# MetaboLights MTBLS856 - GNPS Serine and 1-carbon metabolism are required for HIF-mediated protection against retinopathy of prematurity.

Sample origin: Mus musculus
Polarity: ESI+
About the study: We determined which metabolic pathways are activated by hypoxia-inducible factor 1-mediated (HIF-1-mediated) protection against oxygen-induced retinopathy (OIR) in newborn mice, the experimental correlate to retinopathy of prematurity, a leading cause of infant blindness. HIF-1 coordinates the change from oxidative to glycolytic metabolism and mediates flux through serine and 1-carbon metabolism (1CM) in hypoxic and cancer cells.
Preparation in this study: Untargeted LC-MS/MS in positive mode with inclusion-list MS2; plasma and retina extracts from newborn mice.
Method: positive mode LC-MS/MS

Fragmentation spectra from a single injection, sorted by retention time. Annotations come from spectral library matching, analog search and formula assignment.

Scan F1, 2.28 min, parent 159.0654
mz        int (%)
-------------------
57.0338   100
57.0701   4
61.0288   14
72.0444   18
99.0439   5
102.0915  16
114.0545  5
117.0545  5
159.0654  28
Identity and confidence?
Composition C7H11O4+; not identified further.
Ranked candidates: 12% (3-acetyloxy-2-hydroxypropyl) acetate, CC(=O)OCC(O)COC(C)=O as [M+H-H2O]+ | 11% Glyceryl diacetate, CC(=O)OCC(CO)OC(C)=O as [M+H-H2O]+ | 4% 2-acetyloxyprop-1-enyl acetate, CC(=O)OC=C(C)OC(C)=O as [M+H]+ | 73% something else
Fragment ions: 159.0654 precursor | 117.0545 C5H9O3+ | 99.0439 C5H7O2+ | 61.0288 C2H5O2+ | 57.0701 C4H9+ | 57.0338 C3H5O+

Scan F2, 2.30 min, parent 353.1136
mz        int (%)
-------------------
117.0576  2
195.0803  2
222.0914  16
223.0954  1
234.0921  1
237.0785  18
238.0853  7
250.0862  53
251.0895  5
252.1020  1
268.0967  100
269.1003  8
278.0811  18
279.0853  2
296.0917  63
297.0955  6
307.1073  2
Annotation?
C19H16N2O5, [M+H]+: Roxadustat or an isomer (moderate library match). Cc1nc(C(=O)NCC(=O)O)c(O)c2ccc(Oc3ccccc3)cc12. Class: Carboxylic acids and derivatives.
Fragment ions: 307.1073 C18H15N2O3+ | 296.0917 C17H14NO4+ | 278.0811 C17H12NO3+ | 268.0967 C16H14NO3+ | 252.1020 C16H14NO2+ | 250.0862 C16H12NO2+ | 222.0914 C15H12NO+

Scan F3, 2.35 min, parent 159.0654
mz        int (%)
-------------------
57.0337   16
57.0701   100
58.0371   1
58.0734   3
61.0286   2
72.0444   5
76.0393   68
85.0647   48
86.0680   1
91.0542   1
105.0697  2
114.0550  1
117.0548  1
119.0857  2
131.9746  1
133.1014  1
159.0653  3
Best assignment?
Composition C7H11O4+; not identified further.
Fragment ions: 159.0653 precursor | 85.0647 C5H9O+ | 57.0701 C4H9+ | 57.0337 C3H5O+
